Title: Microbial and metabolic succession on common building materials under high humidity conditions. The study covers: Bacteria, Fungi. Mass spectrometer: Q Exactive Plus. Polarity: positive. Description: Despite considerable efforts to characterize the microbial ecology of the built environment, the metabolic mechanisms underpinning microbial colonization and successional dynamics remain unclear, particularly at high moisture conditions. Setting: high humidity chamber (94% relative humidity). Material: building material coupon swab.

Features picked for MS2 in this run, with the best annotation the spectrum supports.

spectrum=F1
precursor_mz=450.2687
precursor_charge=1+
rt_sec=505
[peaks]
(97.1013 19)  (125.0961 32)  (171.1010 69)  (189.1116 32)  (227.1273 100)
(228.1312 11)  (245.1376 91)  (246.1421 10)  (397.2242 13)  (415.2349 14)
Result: Tentative composition C21H40NO9+.
Assigned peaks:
- 97.1013 C7H13+
- 125.0961 C8H13O+
- 171.1010 C9H15O3+
- 189.1116 C9H17O4+
- 227.1273 C12H19O4+
- 245.1376 C12H21O5+

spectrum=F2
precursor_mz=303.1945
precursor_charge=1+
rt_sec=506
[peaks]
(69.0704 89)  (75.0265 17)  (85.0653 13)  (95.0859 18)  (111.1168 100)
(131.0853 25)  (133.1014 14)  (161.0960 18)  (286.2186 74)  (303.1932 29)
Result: Composition C19H27O3+; not identified further. Confidence 1.00.
Assigned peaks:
- 69.0704 C5H9+
- 85.0653 C5H9O+
- 95.0859 C7H11+
- 111.1168 C8H15+
- 131.0853 C10H11+
- 133.1014 C10H13+
- 161.0960 C11H13O+
- 303.1932 C19H27O3+ (precursor)

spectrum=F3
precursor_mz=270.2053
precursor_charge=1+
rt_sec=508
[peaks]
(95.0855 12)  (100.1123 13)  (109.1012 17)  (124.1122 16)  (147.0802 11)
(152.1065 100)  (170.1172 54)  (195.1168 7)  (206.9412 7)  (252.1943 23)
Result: Likely formula C15H27NO3 ([M+H]+, ion C15H28NO3+). Confidence 0.72.
Assigned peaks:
- 95.0855 C7H11+
- 100.1123 C6H14N+
- 109.1012 C8H13+
- 124.1122 C8H14N+
- 147.0802 C10H11O+
- 152.1065 C9H14NO+
- 170.1172 C9H16NO2+
- 252.1943 C15H26NO2+ loss of H2O

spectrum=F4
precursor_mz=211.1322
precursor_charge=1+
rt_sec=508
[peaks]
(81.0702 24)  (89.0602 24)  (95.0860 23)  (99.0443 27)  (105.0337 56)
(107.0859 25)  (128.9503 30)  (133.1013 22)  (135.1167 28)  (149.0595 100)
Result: Likely formula C12H18O3 ([M+H]+, ion C12H19O3+). Confidence 0.93.
Assigned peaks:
- 81.0702 C6H9+
- 95.0860 C7H11+
- 99.0443 C5H7O2+
- 105.0337 C7H5O+
- 107.0859 C8H11+
- 133.1013 C10H13+ loss of C2H6O3
- 135.1167 C10H15+ loss of C2H4O3
- 149.0595 C9H9O2+ loss of C3H10O

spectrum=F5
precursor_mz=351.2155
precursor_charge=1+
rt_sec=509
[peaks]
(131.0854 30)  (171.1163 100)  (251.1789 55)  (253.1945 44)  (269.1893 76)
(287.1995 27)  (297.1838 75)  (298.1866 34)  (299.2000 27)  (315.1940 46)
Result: Composition C20H31O5+; not identified further. Confidence 1.00.
Assigned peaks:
- 131.0854 C10H11+
- 171.1163 C13H15+
- 251.1789 C19H23+
- 253.1945 C19H25+ loss of CH6O5
- 269.1893 C19H25O+ loss of CH6O4
- 287.1995 C19H27O2+ loss of CH2O2 + H2O
- 297.1838 C20H25O2+ loss of 3 H2O
- 315.1940 C20H27O3+ loss of 2 H2O

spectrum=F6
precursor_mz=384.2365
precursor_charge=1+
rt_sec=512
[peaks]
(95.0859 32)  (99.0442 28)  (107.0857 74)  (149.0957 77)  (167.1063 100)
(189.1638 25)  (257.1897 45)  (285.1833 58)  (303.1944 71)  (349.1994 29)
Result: Likely formula C20H30O6 ([M+NH4]+, ion C20H34NO6+). Confidence 0.96.
Assigned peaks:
- 95.0859 C7H11+
- 99.0442 C5H7O2+
- 107.0857 C8H11+
- 149.0957 C10H13O+
- 167.1063 C10H15O2+
- 189.1638 C14H21+
- 257.1897 C18H25O+
- 285.1833 C19H25O2+ loss of CH9NO4
- 303.1944 C19H27O3+ loss of CH7NO3
- 349.1994 C20H29O5+ loss of H2O + NH3

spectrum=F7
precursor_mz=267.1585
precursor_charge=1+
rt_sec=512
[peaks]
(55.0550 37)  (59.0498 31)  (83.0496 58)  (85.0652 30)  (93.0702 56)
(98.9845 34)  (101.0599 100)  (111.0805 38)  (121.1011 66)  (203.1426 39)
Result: Composition C15H23O4+; not identified further. Confidence 1.00.
Assigned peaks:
- 55.0550 C4H7+
- 59.0498 C3H7O+
- 83.0496 C5H7O+
- 85.0652 C5H9O+
- 93.0702 C7H9+
- 101.0599 C5H9O2+
- 111.0805 C7H11O+
- 121.1011 C9H13+
- 203.1426 C14H19O+ loss of CH2O2 + H2O

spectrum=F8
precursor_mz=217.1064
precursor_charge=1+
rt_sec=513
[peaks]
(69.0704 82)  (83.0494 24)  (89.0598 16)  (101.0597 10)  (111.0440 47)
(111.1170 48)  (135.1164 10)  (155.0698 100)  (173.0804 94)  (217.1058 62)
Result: Composition C10H17O5+; not identified further. Confidence 0.93.
Assigned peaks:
- 69.0704 C5H9+
- 83.0494 C5H7O+
- 89.0598 C4H9O2+
- 101.0597 C5H9O2+
- 111.0440 C6H7O2+
- 111.1170 C8H15+
- 155.0698 C8H11O3+ loss of C2H6O2
- 173.0804 C8H13O4+ loss of C2H4O
- 217.1058 C10H17O5+ (precursor)

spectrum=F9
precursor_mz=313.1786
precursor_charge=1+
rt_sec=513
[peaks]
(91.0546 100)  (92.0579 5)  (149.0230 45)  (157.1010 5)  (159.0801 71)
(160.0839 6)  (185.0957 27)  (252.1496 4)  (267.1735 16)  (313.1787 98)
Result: Composition C20H25O3+; not identified further. Confidence 1.00.
Assigned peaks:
- 91.0546 C7H7+
- 149.0230 C8H5O3+
- 157.1010 C12H13+
- 159.0801 C11H11O+
- 185.0957 C13H13O+
- 267.1735 C19H23O+ loss of CH2O2
- 313.1787 C20H25O3+ (precursor)

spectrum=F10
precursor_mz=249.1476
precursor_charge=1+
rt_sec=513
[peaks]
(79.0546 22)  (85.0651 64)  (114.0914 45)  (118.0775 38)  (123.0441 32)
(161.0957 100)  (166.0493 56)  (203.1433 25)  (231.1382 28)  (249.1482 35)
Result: Composition C15H21O3+; not identified further. Confidence 1.00.
Assigned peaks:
- 79.0546 C6H7+
- 85.0651 C5H9O+
- 118.0775 C9H10+•
- 123.0441 C7H7O2+
- 161.0957 C11H13O+ loss of C4H8O2
- 203.1433 C14H19O+ loss of CH2O2
- 231.1382 C15H19O2+ loss of H2O
- 249.1482 C15H21O3+ (precursor)

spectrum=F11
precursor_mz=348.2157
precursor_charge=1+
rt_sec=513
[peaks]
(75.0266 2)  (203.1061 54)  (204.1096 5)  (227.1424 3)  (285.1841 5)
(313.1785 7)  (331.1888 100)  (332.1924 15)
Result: Likely formula C20H26O4 ([M+NH4]+, ion C20H30NO4+). Class: Prenol lipids. Confidence 0.99.
Assigned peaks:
- 203.1061 C13H15O2+
- 285.1841 C19H25O2+ loss of CH5NO2
- 313.1785 C20H25O3+ loss of H2O + NH3
- 331.1888 C20H27O4+ loss of NH3
Structure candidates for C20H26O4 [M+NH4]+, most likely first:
- 15-Hydroxy-7-oxodehydroabietic acid, CC(C)(O)c1ccc2c(c1)C(=O)CC1C(C)(C(=O)O)CCCC21C (0.17)
- other (0.83)

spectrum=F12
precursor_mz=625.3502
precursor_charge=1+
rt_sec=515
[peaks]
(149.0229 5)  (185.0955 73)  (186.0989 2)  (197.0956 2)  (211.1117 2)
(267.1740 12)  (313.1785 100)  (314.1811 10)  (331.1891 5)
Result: Composition C40H49O6+; not identified further. Confidence 0.97.
Assigned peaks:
- 149.0229 C8H5O3+
- 185.0955 C13H13O+
- 267.1740 C19H23O+
- 313.1785 C20H25O3+
- 331.1891 C20H27O4+
